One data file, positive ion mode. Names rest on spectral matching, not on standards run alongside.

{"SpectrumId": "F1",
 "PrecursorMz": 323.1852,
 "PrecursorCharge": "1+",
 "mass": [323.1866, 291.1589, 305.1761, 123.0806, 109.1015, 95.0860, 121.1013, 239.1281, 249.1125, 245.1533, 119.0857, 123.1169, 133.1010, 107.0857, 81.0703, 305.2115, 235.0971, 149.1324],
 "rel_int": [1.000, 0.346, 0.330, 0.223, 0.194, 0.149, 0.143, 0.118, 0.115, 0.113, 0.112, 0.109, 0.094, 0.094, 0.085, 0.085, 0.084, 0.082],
 "assignment": ["precursor", "C17H23O4+ loss of CH4O", "C18H25O4+ loss of H2O", "", "C8H13+", "C7H11+", "", "C13H19O4+ loss of C5H8O", "C14H17O4+ loss of C4H10O", "C16H21O2+ loss of C2H6O3", "C9H11+", "C9H15+", "C10H13+", "C8H11+", "C6H9+", "", "C13H15O4+ loss of C5H12O", "C11H17+"]}
Call: The ion is C18H27O5+. Confidence 0.96. Observed at 602 s.

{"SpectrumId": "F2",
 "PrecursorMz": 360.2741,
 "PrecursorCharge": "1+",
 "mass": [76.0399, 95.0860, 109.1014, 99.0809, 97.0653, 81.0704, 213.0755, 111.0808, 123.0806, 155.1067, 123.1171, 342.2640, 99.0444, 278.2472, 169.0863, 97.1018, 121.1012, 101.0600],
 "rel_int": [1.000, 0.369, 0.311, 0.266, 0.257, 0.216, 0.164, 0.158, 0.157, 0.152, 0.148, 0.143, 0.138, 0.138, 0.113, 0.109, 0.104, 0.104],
 "assignment": ["C2H6NO2+", "C7H11+", "C8H13+", "C6H11O+", "C6H9O+", "C6H9+", "", "C7H11O+", "", "C9H15O2+", "C9H15+", "C19H36NO4+ loss of H2O", "C5H7O2+", "C18H32NO+ loss of CH6O4", "C9H13O3+", "C7H13+", "", "C5H9O2+"]}
Call: Likely formula C19H37NO5 ([M+H]+, ion C19H38NO5+). Confidence 0.99. Observed at 602 s.

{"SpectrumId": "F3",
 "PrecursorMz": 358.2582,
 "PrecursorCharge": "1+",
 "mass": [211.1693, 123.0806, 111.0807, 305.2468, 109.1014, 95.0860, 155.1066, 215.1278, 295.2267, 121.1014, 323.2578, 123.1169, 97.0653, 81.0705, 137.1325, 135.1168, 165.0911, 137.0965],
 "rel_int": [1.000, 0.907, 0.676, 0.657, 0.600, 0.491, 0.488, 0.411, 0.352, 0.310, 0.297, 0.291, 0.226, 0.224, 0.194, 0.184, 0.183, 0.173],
 "assignment": ["C13H23O2+", "", "C7H11O+", "", "C8H13+", "C7H11+", "C9H15O2+", "C11H19O4+", "C18H31O3+ loss of CH5NO2", "", "", "C9H15+", "C6H9O+", "C6H9+", "C10H17+", "C10H15+", "C10H13O2+", ""]}
Call: The ion is C19H36NO5+. Confidence 0.98. Observed at 604 s.

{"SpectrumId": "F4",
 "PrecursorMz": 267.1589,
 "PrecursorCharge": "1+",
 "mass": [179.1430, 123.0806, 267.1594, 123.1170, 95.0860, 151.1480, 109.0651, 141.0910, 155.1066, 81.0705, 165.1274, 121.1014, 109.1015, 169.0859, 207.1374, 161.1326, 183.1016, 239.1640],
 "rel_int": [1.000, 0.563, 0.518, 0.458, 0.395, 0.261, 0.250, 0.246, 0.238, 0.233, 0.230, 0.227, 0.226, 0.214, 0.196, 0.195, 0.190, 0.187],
 "assignment": ["C12H19O+ loss of C3H4O3", "", "precursor", "C9H15+", "C7H11+", "C11H19+", "C7H9O+", "C8H13O2+", "C9H15O2+", "C6H9+", "C11H17O+", "", "C8H13+", "C9H13O3+ loss of C6H10O", "C13H19O2+ loss of C2H4O2", "C12H17+", "C10H15O3+ loss of C5H8O", "C14H23O3+ loss of CO"]}
Call: The ion is C15H23O4+. Confidence 1.00. Observed at 604 s.

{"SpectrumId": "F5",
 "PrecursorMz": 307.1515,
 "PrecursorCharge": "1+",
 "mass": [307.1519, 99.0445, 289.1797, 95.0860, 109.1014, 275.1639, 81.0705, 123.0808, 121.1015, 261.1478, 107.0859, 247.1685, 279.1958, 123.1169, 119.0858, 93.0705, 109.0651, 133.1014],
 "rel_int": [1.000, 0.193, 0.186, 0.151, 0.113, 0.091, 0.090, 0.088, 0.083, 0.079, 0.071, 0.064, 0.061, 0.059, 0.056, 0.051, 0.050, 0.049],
 "assignment": ["precursor", "C5H7O2+", "", "C7H11+", "C8H13+", "", "C6H9+", "", "", "C14H22NaO3+ loss of CH2O2", "C8H11+", "", "", "C9H15+", "C9H11+", "C7H9+", "C7H9O+", "C10H13+"]}
Call: Likely formula C15H24O5 ([M+Na]+, ion C15H24NaO5+). Confidence 0.91. Observed at 605 s.
Chance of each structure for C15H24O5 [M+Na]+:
- CC1CCC2C(C)C(O)OC3OCC4(C)CC1C32OO4, p=0.10
- CC1CCC2C(C)CCC3C(C)C(=O)OC(O1)C23OO, p=0.07
- something else, p=0.83

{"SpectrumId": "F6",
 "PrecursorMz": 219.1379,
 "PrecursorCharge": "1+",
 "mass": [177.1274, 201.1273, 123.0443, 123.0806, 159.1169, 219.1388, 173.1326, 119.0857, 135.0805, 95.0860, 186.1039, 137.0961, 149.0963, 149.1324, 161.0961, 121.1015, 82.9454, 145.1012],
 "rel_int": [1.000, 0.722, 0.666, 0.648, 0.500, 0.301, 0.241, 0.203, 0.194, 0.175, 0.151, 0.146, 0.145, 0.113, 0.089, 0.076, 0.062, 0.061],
 "assignment": ["C12H17O+ loss of C2H2O", "C14H17O+ loss of H2O", "C7H7O2+ loss of C7H12", "", "C12H15+ loss of C2H4O2", "precursor", "C13H17+ loss of CH2O2", "C9H11+", "C9H11O+ loss of C5H8O", "C7H11+", "C13H14O+•", "", "C10H13O+ loss of C4H6O", "C11H17+ loss of C3H2O2", "C11H13O+ loss of C3H6O", "", "", "C11H13+ loss of C3H6O2"]}
Call: The ion is C14H19O2+. Confidence 1.00. Observed at 608 s.

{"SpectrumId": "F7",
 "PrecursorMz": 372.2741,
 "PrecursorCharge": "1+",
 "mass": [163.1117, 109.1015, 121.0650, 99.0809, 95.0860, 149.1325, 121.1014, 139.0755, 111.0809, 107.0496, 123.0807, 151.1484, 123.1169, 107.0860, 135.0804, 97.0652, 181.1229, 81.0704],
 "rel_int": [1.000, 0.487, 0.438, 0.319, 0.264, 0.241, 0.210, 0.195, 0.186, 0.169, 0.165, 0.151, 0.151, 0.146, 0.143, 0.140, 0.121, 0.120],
 "assignment": ["C11H15O+", "C8H13+", "C8H9O+", "C6H11O+", "C7H11+", "C11H17+", "", "C8H11O2+", "C7H11O+", "C7H7O+", "", "C11H19+", "C9H15+", "C8H11+", "C9H11O+", "C6H9O+", "C11H17O2+", "C6H9+"]}
Call: Likely formula C20H34O5 ([M+NH4]+, ion C20H38NO5+). Confidence 0.83. Observed at 608 s.

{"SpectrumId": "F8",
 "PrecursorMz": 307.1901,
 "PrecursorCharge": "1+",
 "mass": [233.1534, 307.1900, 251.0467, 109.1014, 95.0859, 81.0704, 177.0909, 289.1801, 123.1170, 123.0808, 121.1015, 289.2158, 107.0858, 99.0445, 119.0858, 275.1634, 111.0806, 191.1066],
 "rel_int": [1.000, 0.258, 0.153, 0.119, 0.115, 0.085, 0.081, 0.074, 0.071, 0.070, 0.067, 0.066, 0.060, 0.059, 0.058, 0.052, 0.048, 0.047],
 "assignment": ["C15H21O2+ loss of C3H6O2", "precursor", "", "C8H13+", "C7H11+", "C6H9+", "C11H13O2+", "C18H25O3+ loss of H2O", "C9H15+", "", "", "", "C8H11+", "C5H7O2+", "C9H11+", "C17H23O3+ loss of CH4O", "C7H11O+", "C12H15O2+"]}
Call: The ion is C18H27O4+. Confidence 1.00. Observed at 608 s.

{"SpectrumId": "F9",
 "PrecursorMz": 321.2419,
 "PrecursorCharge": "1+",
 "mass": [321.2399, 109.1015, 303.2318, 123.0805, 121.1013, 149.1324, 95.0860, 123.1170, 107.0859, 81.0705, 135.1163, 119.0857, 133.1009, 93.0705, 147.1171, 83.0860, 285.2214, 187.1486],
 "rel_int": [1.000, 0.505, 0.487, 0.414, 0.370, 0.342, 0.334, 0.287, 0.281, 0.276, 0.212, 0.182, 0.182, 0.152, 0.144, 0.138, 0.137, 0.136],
 "assignment": ["precursor", "C8H13+", "C20H31O2+ loss of H2O", "", "", "C11H17+", "C7H11+", "C9H15+", "C8H11+", "C6H9+", "C10H15+", "C9H11+", "C10H13+", "C7H9+", "C11H15+", "C6H11+", "C20H29O+ loss of 2 H2O", "C14H19+"]}
Call: Level 3: C20H32O3 | [M+H]+ | 6-Oxocativic acid or isomer | CC1=CC(=O)C2C(C)(C)CCCC2(C)C1CCC(C)CC(=O)O Could also be CC1=C(CCC(C)CC(=O)O)C2(C)CCCC(C)(C)C2C(=O)C1. Observed at 610 s.

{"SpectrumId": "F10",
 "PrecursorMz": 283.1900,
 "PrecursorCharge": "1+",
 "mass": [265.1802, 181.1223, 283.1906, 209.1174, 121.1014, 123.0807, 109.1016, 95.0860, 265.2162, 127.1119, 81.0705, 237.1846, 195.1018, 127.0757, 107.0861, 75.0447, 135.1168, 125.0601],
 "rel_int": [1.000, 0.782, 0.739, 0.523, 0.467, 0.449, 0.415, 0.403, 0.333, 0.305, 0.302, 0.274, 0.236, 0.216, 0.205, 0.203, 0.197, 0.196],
 "assignment": ["C16H25O3+ loss of H2O", "C11H17O2+", "precursor", "C12H17O3+ loss of C4H10O", "", "", "C8H13+", "C7H11+", "", "C8H15O+", "C6H9+", "C15H25O2+ loss of CH2O2", "C11H15O3+ loss of C5H12O", "C7H11O2+", "C8H11+", "C3H7O2+", "C10H15+", "C7H9O2+"]}
Call: The ion is C16H27O4+. Confidence 1.00. Observed at 611 s.

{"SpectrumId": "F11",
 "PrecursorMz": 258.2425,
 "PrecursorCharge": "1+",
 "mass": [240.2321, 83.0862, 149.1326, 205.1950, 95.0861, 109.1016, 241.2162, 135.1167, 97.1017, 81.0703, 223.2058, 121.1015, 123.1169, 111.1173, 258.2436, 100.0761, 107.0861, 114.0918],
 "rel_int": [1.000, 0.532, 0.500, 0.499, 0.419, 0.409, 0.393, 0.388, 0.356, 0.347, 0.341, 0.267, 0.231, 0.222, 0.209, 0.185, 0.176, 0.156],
 "assignment": ["C15H30NO+ loss of H2O", "C6H11+", "", "C15H25+ loss of 2 H2O + NH3", "C7H11+", "C8H13+", "C15H29O2+ loss of NH3", "C10H15+", "C7H13+", "C6H9+", "C15H27O+ loss of H2O + NH3", "", "C9H15+", "C8H15+", "precursor", "C5H10NO+", "C8H11+", "C6H12NO+"]}
Call: The ion is C15H32NO2+. Confidence 1.00. Observed at 612 s.

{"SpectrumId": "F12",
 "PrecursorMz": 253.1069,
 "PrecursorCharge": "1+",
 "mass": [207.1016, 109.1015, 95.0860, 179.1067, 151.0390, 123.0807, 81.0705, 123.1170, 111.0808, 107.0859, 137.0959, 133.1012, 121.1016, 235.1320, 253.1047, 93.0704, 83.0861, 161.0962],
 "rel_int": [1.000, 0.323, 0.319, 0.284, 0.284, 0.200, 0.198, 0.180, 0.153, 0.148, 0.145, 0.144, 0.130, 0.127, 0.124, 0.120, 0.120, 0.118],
 "assignment": ["C12H15O3+ loss of CH2O2", "C8H13+", "C7H11+", "C11H15O2+ loss of C2H2O3", "C8H7O3+", "", "C6H9+", "C9H15+", "C7H11O+", "C8H11+", "", "C10H13+", "", "", "", "C7H9+", "C6H11+", "C11H13O+ loss of C2H4O4"]}
Call: Likely formula C13H16O5 ([M+H]+, ion C13H17O5+). Confidence 0.94. Observed at 613 s.

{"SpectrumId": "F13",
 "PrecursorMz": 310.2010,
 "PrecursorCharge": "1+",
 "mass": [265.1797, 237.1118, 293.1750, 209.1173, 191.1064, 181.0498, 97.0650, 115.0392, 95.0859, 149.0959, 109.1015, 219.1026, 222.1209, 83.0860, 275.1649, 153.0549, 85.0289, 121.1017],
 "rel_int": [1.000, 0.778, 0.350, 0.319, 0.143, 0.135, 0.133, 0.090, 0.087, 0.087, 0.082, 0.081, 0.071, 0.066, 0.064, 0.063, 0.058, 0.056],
 "assignment": ["C16H25O3+ loss of CH3NO", "C13H17O4+ loss of C4H11N", "C17H25O4+ loss of NH3", "C12H17O3+", "C12H15O2+", "C9H9O4+", "C6H9O+", "C5H7O3+", "C7H11+", "C10H13O+", "C8H13+", "", "", "C6H11+", "C17H23O3+ loss of H2O + NH3", "C8H9O3+", "C4H5O2+", ""]}
Call: Likely formula C17H24O4 ([M+NH4]+, ion C17H28NO4+). Confidence 0.94. Observed at 614 s.

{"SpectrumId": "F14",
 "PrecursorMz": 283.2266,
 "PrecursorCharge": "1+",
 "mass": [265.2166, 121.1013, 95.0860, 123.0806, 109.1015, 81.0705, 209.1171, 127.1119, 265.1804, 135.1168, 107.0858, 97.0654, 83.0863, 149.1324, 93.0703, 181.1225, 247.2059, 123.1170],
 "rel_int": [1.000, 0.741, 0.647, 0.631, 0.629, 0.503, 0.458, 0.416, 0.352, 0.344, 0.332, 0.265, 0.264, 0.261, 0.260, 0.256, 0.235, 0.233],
 "assignment": ["C17H29O2+ loss of H2O", "", "C7H11+", "", "C8H13+", "C6H9+", "", "C8H15O+", "", "C10H15+", "C8H11+", "C6H9O+", "C6H11+", "C11H17+", "C7H9+", "C11H17O2+", "C17H27O+ loss of 2 H2O", "C9H15+"]}
Call: The ion is C17H31O3+. Confidence 0.99. Observed at 615 s.

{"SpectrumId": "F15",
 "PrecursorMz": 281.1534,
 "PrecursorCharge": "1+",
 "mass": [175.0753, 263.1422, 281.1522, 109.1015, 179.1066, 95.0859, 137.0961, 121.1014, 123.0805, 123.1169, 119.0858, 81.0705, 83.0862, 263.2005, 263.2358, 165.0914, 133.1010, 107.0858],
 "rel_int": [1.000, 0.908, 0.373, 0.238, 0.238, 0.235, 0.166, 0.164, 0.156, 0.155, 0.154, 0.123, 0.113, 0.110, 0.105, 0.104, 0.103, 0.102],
 "assignment": ["C11H11O2+", "C19H19O+ loss of H2O", "precursor", "C8H13+", "C11H15O2+", "C7H11+", "", "", "", "C9H15+", "C9H11+", "C6H9+", "C6H11+", "", "", "C10H13O2+", "C10H13+", "C8H11+"]}
Call: The ion is C19H21O2+. Confidence 0.99. Observed at 615 s.

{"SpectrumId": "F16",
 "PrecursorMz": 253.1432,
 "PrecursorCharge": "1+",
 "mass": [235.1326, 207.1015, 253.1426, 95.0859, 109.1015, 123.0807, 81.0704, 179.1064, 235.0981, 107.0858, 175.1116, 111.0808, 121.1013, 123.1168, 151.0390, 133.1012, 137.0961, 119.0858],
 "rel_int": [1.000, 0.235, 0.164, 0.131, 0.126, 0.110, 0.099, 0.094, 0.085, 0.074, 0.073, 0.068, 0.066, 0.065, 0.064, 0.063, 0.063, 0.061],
 "assignment": ["C14H19O3+ loss of H2O", "C12H15O3+ loss of C2H6O", "precursor", "C7H11+", "C8H13+", "", "C6H9+", "C11H15O2+ loss of C3H6O2", "", "C8H11+", "C12H15O+ loss of C2H6O3", "C7H11O+", "", "C9H15+", "C8H7O3+", "C10H13+", "", "C9H11+"]}
Call: Likely formula C14H20O4 ([M+H]+, ion C14H21O4+). Confidence 0.92. Observed at 616 s.

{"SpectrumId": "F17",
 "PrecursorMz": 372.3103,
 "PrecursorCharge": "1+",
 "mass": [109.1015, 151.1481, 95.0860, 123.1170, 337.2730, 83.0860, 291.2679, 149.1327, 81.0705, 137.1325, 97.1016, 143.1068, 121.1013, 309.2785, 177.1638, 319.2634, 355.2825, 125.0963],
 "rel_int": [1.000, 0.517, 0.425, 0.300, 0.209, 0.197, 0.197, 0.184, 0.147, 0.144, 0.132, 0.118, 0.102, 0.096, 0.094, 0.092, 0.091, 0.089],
 "assignment": ["C8H13+", "C11H19+", "C7H11+", "C9H15+", "C21H37O3+ loss of H2O + NH3", "C6H11+", "C20H35O+ loss of CH7NO3", "C11H17+", "C6H9+", "C10H17+", "C7H13+", "C8H15O2+", "", "C20H37O2+ loss of CH5NO2", "C13H21+", "C21H35O2+ loss of 2 H2O + NH3", "", "C8H13O+"]}
Call: Likely formula C21H38O4 ([M+NH4]+, ion C21H42NO4+). Confidence 0.98. Observed at 618 s.

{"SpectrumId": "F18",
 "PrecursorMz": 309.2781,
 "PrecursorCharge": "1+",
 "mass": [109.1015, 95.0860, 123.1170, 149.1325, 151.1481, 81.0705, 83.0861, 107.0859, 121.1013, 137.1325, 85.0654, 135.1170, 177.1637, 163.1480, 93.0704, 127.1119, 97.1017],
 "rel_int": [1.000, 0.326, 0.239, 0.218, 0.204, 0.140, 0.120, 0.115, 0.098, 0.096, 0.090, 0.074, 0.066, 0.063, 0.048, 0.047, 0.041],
 "assignment": ["C8H13+", "C7H11+", "C9H15+", "C11H17+", "C11H19+", "C6H9+", "C6H11+", "C8H11+", "", "C10H17+", "C5H9O+", "C10H15+", "C13H21+", "C12H19+", "C7H9+", "C8H15O+", "C7H13+"]}
Call: Likely formula C20H36O2 ([M+H]+, ion C20H37O2+). Confidence 0.95. Observed at 621 s.

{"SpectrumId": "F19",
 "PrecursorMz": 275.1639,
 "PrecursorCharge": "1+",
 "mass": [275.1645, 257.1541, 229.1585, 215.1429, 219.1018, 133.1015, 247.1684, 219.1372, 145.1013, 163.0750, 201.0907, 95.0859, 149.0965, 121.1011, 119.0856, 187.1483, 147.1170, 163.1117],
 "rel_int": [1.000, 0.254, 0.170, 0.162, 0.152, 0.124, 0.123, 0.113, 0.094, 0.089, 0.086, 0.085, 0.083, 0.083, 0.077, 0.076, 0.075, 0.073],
 "assignment": ["precursor", "C17H21O2+ loss of H2O", "C16H21O+ loss of CH2O2", "C15H19O+ loss of C2H4O2", "C13H15O3+ loss of C4H8", "C10H13+", "", "", "C11H13+", "C10H11O2+", "C13H13O2+ loss of C4H10O", "C7H11+", "C10H13O+", "", "C9H11+", "C14H19+ loss of C3H4O3", "C11H15+", "C11H15O+"]}
Call: The ion is C17H23O3+. Confidence 1.00. Observed at 622 s.

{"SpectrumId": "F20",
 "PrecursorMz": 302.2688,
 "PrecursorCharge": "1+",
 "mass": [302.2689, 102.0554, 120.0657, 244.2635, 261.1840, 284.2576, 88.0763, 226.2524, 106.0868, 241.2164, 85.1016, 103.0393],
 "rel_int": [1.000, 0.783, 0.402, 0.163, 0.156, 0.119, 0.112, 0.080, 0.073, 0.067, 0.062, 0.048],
 "assignment": ["precursor", "C4H8NO2+", "C4H10NO3+", "C15H34NO+ loss of C2H2O2", "", "C17H34NO2+ loss of H2O", "C4H10NO+", "C15H32N+ loss of C2H4O3", "C4H12NO2+", "C15H29O2+ loss of C2H7NO", "C6H13+", "C4H7O3+"]}
Call: Likely formula C17H35NO3 ([M+H]+, ion C17H36NO3+). Confidence 0.82. Observed at 626 s.

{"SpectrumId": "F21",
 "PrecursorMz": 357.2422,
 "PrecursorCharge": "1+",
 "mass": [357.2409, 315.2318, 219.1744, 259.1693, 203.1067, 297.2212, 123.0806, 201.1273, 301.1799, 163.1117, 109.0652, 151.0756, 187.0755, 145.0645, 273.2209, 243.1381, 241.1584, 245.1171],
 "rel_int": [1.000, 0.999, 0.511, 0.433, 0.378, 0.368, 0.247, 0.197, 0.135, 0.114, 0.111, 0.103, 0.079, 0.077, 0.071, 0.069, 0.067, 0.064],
 "assignment": ["precursor", "C21H31O2+ loss of C2H2O", "C15H23O+", "C17H23O2+ loss of C6H10O", "C13H15O2+", "C21H29O+ loss of C2H4O2", "", "C14H17O+", "C19H25O3+ loss of C4H8", "C11H15O+", "C7H9O+", "C9H11O2+", "C12H11O2+", "C10H9O+", "C19H29O+ loss of C4H4O2", "C16H19O2+", "C17H21O+", "C15H17O3+"]}
Call: The ion is C23H33O3+. Confidence 1.00. Observed at 629 s.

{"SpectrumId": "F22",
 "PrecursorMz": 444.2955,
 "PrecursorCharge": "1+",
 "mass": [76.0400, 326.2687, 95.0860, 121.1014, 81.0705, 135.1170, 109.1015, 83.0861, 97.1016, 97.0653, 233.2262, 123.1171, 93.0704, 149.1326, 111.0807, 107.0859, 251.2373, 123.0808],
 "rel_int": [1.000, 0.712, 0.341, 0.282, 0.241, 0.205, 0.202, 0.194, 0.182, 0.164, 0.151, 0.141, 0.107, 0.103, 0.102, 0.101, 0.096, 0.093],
 "assignment": ["C2H6NO2+", "C19H36NO3+", "C7H11+", "", "C6H9+", "C10H15+", "C8H13+", "C6H11+", "C7H13+", "C6H9O+", "C17H29+", "C9H15+", "C7H9+", "C11H17+", "C7H11O+", "C8H11+", "C17H31O+", ""]}
Call: Likely formula C23H41NO7 ([M+H]+, ion C23H42NO7+). Confidence 0.97. Observed at 629 s.

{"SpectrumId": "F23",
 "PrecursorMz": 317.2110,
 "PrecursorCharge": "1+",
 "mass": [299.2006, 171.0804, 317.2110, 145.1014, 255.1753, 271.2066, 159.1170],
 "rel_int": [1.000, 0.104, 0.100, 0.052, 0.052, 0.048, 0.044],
 "assignment": ["C20H27O2+ loss of H2O", "C12H11O+", "precursor", "C11H13+", "C18H23O+ loss of C2H6O2", "C19H27O+ loss of CH2O2", "C12H15+"]}
Call: The ion is C20H29O3+. Confidence 1.00. Observed at 630 s.

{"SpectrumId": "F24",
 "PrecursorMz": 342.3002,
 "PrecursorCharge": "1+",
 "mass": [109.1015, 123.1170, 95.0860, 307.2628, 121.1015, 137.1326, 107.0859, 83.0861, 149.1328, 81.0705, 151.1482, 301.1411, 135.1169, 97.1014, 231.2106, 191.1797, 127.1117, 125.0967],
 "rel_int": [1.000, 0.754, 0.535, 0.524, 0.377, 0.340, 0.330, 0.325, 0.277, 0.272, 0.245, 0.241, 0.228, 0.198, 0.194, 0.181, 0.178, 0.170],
 "assignment": ["C8H13+", "C9H15+", "C7H11+", "C20H35O2+ loss of H2O + NH3", "", "C10H17+", "C8H11+", "C6H11+", "C11H17+", "C6H9+", "C11H19+", "", "C10H15+", "C7H13+", "C17H27+", "", "C8H15O+", "C8H13O+"]}
Call: Likely formula C20H36O3 ([M+NH4]+, ion C20H40NO3+). Confidence 0.94. Observed at 631 s.

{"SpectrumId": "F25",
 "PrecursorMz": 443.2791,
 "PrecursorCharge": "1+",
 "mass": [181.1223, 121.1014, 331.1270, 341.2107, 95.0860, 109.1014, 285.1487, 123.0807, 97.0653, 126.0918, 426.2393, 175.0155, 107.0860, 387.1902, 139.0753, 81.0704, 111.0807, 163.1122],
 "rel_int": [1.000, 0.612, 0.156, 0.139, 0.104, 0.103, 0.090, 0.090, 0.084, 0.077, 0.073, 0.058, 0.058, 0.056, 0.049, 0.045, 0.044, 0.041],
 "assignment": ["C11H17O2+", "", "", "C22H29O3+", "C7H11+", "C8H13+", "C18H21O3+", "", "C6H9O+", "", "", "", "C8H11+", "", "C8H11O2+", "C6H9+", "C7H11O+", "C11H15O+"]}
Call: The ion is C27H39O5+. Confidence 0.97. Observed at 632 s.

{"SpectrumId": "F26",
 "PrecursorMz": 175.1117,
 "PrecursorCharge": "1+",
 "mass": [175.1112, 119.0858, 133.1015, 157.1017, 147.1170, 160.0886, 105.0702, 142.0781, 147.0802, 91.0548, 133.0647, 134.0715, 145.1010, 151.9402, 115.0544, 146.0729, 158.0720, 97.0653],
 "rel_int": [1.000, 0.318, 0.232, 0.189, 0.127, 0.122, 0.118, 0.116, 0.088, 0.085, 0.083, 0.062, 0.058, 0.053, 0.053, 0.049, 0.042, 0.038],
 "assignment": ["precursor", "C9H11+ loss of C3H4O", "C10H13+ loss of C2H2O", "C12H13+ loss of H2O", "C11H15+ loss of CO", "C11H12O+•", "C8H9+ loss of C4H6O", "C11H10+•", "C10H11O+ loss of C2H4", "C7H7+ loss of C5H8O", "C9H9O+ loss of C3H6", "", "C11H13+ loss of CH2O", "", "C9H7+ loss of C3H8O", "C10H10O+•", "", "C6H9O+ loss of C6H6"]}
Call: The ion is C12H15O+. Confidence 1.00. Observed at 632 s.

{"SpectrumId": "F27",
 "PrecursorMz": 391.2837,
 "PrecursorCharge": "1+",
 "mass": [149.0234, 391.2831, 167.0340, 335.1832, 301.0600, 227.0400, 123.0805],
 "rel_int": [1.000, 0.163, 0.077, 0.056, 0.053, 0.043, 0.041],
 "assignment": ["C8H5O3+", "precursor", "C8H7O4+", "", "", "", ""]}
Call: Likely formula C24H38O4 ([M+H]+, ion C24H39O4+). Class: Benzene and substituted derivatives. Confidence 1.00. Observed at 633 s.
Chance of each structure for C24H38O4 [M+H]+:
- Dioctyl Phthalate, CCCCCCCCOC(=O)c1ccccc1C(=O)OCCCCCCCC, p=0.08
- 4-hexadecoxycarbonylbenzoic acid, CCCCCCCCCCCCCCCCOC(=O)c1ccc(C(=O)O)cc1, p=0.04
- Diisooctyl phthalate, CC(C)CCCCCOC(=O)c1ccccc1C(=O)OCCCCCC(C)C, p=0.04
- CCCCCCC(C)OC(=O)c1ccccc1C(=O)OC(C)CCCCCC, p=0.03
- something else, p=0.81

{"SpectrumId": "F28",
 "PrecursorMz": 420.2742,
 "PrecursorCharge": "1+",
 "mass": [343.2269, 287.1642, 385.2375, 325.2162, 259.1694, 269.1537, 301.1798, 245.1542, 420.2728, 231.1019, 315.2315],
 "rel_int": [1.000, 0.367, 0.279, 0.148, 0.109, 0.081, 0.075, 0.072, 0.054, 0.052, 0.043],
 "assignment": ["C22H31O3+ loss of C2H7NO2", "C18H23O3+", "C24H33O4+ loss of H2O + NH3", "C22H29O2+ loss of C2H9NO3", "C17H23O2+", "", "C19H25O3+", "C16H21O2+", "precursor", "C14H15O3+", "C21H31O2+"]}
Call: Likely formula C24H34O5 ([M+NH4]+, ion C24H38NO5+). Confidence 0.99. Observed at 635 s.

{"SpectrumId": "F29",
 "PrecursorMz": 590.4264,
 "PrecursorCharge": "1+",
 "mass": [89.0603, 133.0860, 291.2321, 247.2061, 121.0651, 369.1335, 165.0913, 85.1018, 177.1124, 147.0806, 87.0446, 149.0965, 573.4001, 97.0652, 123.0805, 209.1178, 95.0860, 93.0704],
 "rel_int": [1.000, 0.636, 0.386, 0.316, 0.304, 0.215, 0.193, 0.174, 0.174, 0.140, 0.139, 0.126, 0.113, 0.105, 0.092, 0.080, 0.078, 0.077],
 "assignment": ["", "", "C19H31O2+", "C17H27O+", "C8H9O+", "", "C10H13O2+", "C6H13+", "", "C10H11O+", "C4H7O2+", "C10H13O+", "C31H57O9+ loss of NH3", "C6H9O+", "", "C12H17O3+", "C7H11+", "C7H9+"]}
Call: The ion is C31H60NO9+. Confidence 1.00. Observed at 635 s.

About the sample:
MS platform: Q Exactive
Run type: blank
Method: IODA acquisition, positive mode
Data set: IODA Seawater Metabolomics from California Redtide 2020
